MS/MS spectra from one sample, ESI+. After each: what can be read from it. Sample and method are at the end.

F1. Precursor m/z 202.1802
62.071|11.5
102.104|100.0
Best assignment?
Composition C11H24NO2+; not identified further. Observed at 2.8 min.

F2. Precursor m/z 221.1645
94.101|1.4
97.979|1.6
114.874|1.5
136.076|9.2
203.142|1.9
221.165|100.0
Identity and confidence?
C13H21N2O+; most likely C13H20N2O as [M+H]+. No structure assigned. Observed at 3.7 min.
Peaks: 221.165 C13H21N2O+ precursor; 136.076 C8H10NO+ loss of C5H11N
Candidates for C13H20N2O [M+H]+, with the chance of each: 0.44 prilocaine, CCCNC(C)C(=O)Nc1ccccc1C; 0.03 4-(4-propan-2-yl-1-piperazinyl)phenol, CC(C)N1CCN(c2ccc(O)cc2)CC1; 0.53 something else

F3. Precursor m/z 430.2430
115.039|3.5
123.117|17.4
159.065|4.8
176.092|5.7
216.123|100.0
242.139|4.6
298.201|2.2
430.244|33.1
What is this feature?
Composition C21H36NO8+; not identified further. Class: Carboxylic acids and derivatives. Observed at 3.9 min.
Peaks: 430.244 C21H36NO8+ precursor; 242.139 C12H20NO4+ loss of C9H16O4; 216.123 C10H18NO4+; 176.092 C7H14NO4+; 159.065 C7H11O4+; 123.117 C9H15+

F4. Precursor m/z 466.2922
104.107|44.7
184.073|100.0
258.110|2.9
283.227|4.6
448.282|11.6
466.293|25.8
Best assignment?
LPC 14:1, C22H44NO7P, [M+H]+; lysophosphatidylcholine by its class-specific fragments. Observed at 5.1 min.
Peaks: 466.293 C22H45NO7P+ precursor; 448.282 C22H43NO6P+ loss of H2O; 283.227 C17H31O3+ loss of C5H14NO4P; 184.073 C5H15NO4P+; 104.107 C5H14NO+

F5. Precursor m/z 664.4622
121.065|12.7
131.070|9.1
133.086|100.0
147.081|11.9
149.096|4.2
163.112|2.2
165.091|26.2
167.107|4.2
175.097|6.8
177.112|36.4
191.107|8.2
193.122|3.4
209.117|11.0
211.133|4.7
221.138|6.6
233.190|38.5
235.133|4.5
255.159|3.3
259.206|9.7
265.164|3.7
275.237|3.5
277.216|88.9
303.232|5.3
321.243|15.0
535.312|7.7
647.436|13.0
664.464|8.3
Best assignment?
C34H66NO11+; most likely C34H62O11 as [M+NH4]+. No structure assigned. Class: Benzene and substituted derivatives. Observed at 5.7 min.
Peaks: 664.464 C34H66NO11+ precursor; 647.436 C34H63O11+ loss of NH3; 535.312 C26H47O11+ loss of C8H19N; 321.243 C20H33O3+; 303.232 C20H31O2+; 277.216 C18H29O2+; 259.206 C18H27O+; 235.133 C14H19O3+; 233.190 C16H25O+; 221.138 C10H21O5+; 211.133 C12H19O3+; 209.117 C12H17O3+; 191.107 C12H15O2+; 177.112 C8H17O4+; 175.097 C8H15O4+; 167.107 C10H15O2+; 165.091 C10H13O2+; 149.096 C10H13O+; 147.081 C10H11O+; 133.086 C6H13O3+; 131.070 C6H11O3+; 121.065 C8H9O+
Candidates for C34H62O11 [M+NH4]+, with the chance of each: 0.47 Oxtoxynol-10, CC(C)(C)CC(C)(C)c1ccc(OCCOCCOCCOCCOCCOCCOCCOCCOCCOCCO)cc1; 0.09 CCCCCCCCc1ccc(OCCOCCOCCOCCOCCOCCOCCOCCOCCOCCO)cc1; 0.03 CCCCCC(C)(C)c1ccc(OCCOCCOCCOCCOCCOCCOCCOCCOCCOCCO)cc1; 0.41 something else

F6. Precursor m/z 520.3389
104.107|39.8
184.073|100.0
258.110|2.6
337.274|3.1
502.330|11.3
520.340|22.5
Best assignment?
Level 3: LPC 18:2 | C26H50NO7P | [M+H]+. The chain is known only by its carbons and double bonds. Observed at 6.8 min.
Peaks: 520.340 C26H51NO7P+ precursor; 502.330 C26H49NO6P+ loss of H2O; 184.073 C5H15NO4P+; 104.107 C5H14NO+

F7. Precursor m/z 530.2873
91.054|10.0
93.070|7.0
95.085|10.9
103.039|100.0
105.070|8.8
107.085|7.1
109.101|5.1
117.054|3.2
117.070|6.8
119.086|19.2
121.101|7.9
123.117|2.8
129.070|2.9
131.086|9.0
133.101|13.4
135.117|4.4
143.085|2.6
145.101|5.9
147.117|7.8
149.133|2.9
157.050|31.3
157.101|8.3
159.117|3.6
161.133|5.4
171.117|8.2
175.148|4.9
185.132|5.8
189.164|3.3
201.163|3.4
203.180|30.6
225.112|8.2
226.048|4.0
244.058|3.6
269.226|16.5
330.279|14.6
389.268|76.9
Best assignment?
C26H45NO8P+; most likely C26H44NO8P as [M+H]+. No structure assigned. Observed at 6.8 min.
Peaks: 389.268 C24H37O4+ loss of C2H8NO4P; 330.279 C22H36NO+; 269.226 C20H29+; 225.112 C12H17O4+; 203.180 C15H23+; 185.132 C14H17+; 175.148 C13H19+; 171.117 C13H15+; 161.133 C12H17+; 157.101 C12H13+; 157.050 C7H9O4+; 147.117 C11H15+; 145.101 C11H13+; 135.117 C10H15+; 133.101 C10H13+; 131.086 C10H11+; 121.101 C9H13+; 119.086 C9H11+; 117.070 C9H9+; 109.101 C8H13+; 107.085 C8H11+; 105.070 C8H9+; 103.039 C4H7O3+; 95.085 C7H11+; 93.070 C7H9+; 91.054 C7H7+
Candidates for C26H44NO8P [M+H]+, with the chance of each: 0.07 CCCCCC=CCC=CCC=CCC=CCCCC(=O)OCC(COP(=O)(O)OCCN)OC=O (in silico); 0.06 CCCCCC=CCC=CCC=CCC=CCCCC(=O)OC(COC=O)COP(=O)(O)OCCN (in silico); 0.87 something else

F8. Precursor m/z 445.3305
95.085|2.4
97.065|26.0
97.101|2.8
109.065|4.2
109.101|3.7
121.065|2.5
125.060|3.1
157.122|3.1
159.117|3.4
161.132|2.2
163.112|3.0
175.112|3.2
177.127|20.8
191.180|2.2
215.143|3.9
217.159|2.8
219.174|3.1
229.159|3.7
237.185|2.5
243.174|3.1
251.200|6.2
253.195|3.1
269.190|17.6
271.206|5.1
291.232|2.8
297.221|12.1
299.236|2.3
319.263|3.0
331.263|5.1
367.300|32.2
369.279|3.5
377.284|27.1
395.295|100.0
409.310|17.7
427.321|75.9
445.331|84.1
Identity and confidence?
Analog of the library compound (CC(CCCC(C)C1CCC2C3C(O)CC4=CC(=O)CCC4(C)C3CCC12C)C(=O)O); mass difference +14.0157, +CH2. Formula C28H44O4, [M+H]+. The formula is firmer than the structure. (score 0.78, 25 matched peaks). Observed at 7.0 min.
Peaks: 445.331 C28H45O4+ precursor; 427.321 C28H43O3+ loss of H2O; 409.310 C28H41O2+ loss of 2 H2O; 395.295 C27H39O2+ loss of CH6O2; 377.284 C27H37O+ loss of CH8O3; 367.300 C26H39O+ loss of C2H6O3; 331.263 C22H35O2+ loss of C6H10O2; 297.221 C21H29O+ loss of C7H16O3; 271.206 C19H27O+ loss of C9H18O3; 269.190 C19H25O+ loss of C9H20O3; 253.195 C19H25+ loss of C9H20O4; 251.200 C16H27O2+ loss of C12H18O2; 243.174 C17H23O+; 237.185 C15H25O2+; 229.159 C16H21O+; 215.143 C15H19O+; 177.127 C12H17O+; 175.112 C12H15O+; 163.112 C11H15O+; 161.132 C12H17+; 159.117 C12H15+; 125.060 C7H9O2+; 109.101 C8H13+; 97.065 C6H9O+; 95.085 C7H11+

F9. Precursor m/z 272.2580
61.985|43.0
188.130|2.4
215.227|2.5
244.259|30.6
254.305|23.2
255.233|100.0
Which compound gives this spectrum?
Composition C16H34NO2+; not identified further. Observed at 7.3 min.
Peaks: 255.233 C16H31O2+ loss of NH3

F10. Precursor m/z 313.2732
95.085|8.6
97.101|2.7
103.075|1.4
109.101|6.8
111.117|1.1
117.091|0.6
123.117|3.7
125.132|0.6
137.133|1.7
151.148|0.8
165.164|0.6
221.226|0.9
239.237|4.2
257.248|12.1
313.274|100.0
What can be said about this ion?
Composition C19H37O3+; not identified further. Class: Glycerolipids. Observed at 9.7 min.
Peaks: 313.274 C19H37O3+ precursor; 257.248 C16H33O2+ loss of C3H4O; 239.237 C16H31O+ loss of C3H6O2; 221.226 C16H29+ loss of C3H8O3; 165.164 C12H21+ loss of C7H16O3; 151.148 C11H19+ loss of C8H18O3; 137.133 C10H17+ loss of C9H20O3; 125.132 C9H17+ loss of C10H20O3; 123.117 C9H15+ loss of C10H22O3; 117.091 C6H13O2+ loss of C13H24O; 111.117 C8H15+; 109.101 C8H13+; 103.075 C5H11O2+; 97.101 C7H13+; 95.085 C7H11+

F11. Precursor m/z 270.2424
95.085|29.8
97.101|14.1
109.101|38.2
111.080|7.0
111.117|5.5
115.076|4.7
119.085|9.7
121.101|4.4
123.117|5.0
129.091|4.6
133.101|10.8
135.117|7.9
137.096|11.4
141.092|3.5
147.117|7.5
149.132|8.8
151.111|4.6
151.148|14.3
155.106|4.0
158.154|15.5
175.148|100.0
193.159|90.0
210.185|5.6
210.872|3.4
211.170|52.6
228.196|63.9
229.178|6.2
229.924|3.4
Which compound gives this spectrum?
Composition C16H32NO2+; not identified further. Observed at 9.8 min.
Peaks: 228.196 C13H26NO2+ loss of C3H6; 211.170 C13H23O2+ loss of C3H9N; 210.185 C13H24NO+ loss of C3H8O; 193.159 C13H21O+ loss of C3H11NO; 175.148 C13H19+ loss of C3H13NO2; 158.154 C9H20NO+ loss of C7H12O; 155.106 C9H15O2+ loss of C7H17N; 151.148 C11H19+ loss of C5H13NO2; 147.117 C11H15+ loss of C5H17NO2; 137.096 C9H13O+ loss of C7H19NO; 135.117 C10H15+ loss of C6H17NO2; 133.101 C10H13+ loss of C6H19NO2; 129.091 C7H13O2+ loss of C9H19N; 123.117 C9H15+ loss of C7H17NO2; 121.101 C9H13+ loss of C7H19NO2; 119.085 C9H11+ loss of C7H21NO2; 115.076 C6H11O2+ loss of C10H21N; 111.117 C8H15+ loss of C8H17NO2; 111.080 C7H11O+ loss of C9H21NO; 109.101 C8H13+ loss of C8H19NO2; 97.101 C7H13+ loss of C9H19NO2; 95.085 C7H11+ loss of C9H21NO2

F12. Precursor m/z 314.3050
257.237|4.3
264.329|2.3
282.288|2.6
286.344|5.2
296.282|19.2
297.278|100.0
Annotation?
Composition C19H40NO2+; not identified further. Observed at 9.9 min.
Peaks: 297.278 C19H37O2+ loss of NH3

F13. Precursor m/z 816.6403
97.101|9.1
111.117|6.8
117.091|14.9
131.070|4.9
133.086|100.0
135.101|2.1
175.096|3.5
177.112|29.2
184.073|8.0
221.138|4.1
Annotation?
C42H90NO13+; most likely C42H86O13 as [M+NH4]+. No structure assigned. Class: Organooxygen compounds. Observed at 11.6 min.
Peaks: 221.138 C10H21O5+; 177.112 C8H17O4+; 133.086 C6H13O3+; 131.070 C6H11O3+; 117.091 C6H13O2+; 111.117 C8H15+; 97.101 C7H13+
Candidates for C42H86O13 [M+NH4]+, with the chance of each: 0.49 CCCCCCCCCCCCCCCCCCOCCOCCOCCOCCOCCOCCOCCOCCOCCOCCOCCOCCO; 0.51 something else

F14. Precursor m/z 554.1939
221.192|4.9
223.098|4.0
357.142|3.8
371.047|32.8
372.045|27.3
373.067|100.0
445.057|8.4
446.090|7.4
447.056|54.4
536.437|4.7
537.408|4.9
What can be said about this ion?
No confident match or formula. Observed at 14.1 min.

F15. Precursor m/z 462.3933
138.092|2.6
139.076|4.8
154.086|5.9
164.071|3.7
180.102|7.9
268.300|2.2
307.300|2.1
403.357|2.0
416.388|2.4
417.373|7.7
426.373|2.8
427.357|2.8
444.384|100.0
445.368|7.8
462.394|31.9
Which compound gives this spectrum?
Composition C29H52NO3+; not identified further. Observed at 14.9 min.
Peaks: 462.394 C29H52NO3+ precursor; 445.368 C29H49O3+ loss of NH3; 444.384 C29H50NO2+ loss of H2O; 417.373 C28H49O2+ loss of CH3NO; 180.102 C10H14NO2+; 154.086 C8H12NO2+; 139.076 C8H11O2+

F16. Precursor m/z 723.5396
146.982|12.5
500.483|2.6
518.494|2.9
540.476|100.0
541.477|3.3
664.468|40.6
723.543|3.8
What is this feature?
Lipid SM 34:2;O2 (C39H77N2O6P, [M+Na]+); chains and positions are not fixed. Observed at 16.3 min.
Peaks: 723.543 C39H77N2NaO6P+ precursor; 664.468 C36H68NNaO6P+ loss of C3H9N; 146.982 C2H5NaO4P+

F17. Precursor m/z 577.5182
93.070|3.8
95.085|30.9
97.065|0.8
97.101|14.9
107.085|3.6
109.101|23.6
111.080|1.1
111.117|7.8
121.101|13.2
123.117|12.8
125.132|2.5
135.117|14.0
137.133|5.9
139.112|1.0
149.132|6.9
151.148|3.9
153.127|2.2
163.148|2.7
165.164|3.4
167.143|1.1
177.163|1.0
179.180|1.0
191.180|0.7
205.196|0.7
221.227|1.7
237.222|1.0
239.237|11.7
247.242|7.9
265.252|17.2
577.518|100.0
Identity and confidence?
Composition C37H69O4+; not identified further. Class: Glycerolipids. Observed at 16.9 min.
Peaks: 577.518 C37H69O4+ precursor; 265.252 C18H33O+; 247.242 C18H31+; 239.237 C16H31O+; 221.227 C16H29+; 165.164 C12H21+; 163.148 C12H19+; 153.127 C10H17O+; 151.148 C11H19+; 149.132 C11H17+; 137.133 C10H17+; 135.117 C10H15+; 125.132 C9H17+; 123.117 C9H15+; 121.101 C9H13+; 111.117 C8H15+; 109.101 C8H13+; 107.085 C8H11+; 97.101 C7H13+; 95.085 C7H11+; 93.070 C7H9+

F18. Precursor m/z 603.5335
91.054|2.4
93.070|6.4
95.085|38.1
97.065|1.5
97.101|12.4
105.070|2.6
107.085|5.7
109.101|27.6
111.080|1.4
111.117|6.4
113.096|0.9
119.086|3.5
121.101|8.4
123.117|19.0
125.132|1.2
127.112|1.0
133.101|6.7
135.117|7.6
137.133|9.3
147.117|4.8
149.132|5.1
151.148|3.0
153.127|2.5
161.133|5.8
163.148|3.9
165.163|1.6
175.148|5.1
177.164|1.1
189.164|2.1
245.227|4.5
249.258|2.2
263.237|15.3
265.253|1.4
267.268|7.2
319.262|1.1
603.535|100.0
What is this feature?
C39H71O4+; most likely C39H72O5 as [M+H-H2O]+. No structure assigned. Class: Glycerolipids. Observed at 17.4 min.
Peaks: 603.535 C39H71O4+ precursor; 267.268 C18H35O+; 263.237 C18H31O+; 249.258 C18H33+; 245.227 C18H29+; 189.164 C14H21+; 175.148 C13H19+; 165.163 C12H21+; 163.148 C12H19+; 161.133 C12H17+; 153.127 C10H17O+; 151.148 C11H19+; 149.132 C11H17+; 147.117 C11H15+; 137.133 C10H17+; 135.117 C10H15+; 133.101 C10H13+; 123.117 C9H15+; 121.101 C9H13+; 119.086 C9H11+; 111.117 C8H15+; 109.101 C8H13+; 107.085 C8H11+; 105.070 C8H9+; 97.101 C7H13+; 95.085 C7H11+; 93.070 C7H9+; 91.054 C7H7+

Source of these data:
Instrument: LTQ Velos ETD
Run type: pooled QC
Method: lipidomics LC-MS/MS positive mode
Title: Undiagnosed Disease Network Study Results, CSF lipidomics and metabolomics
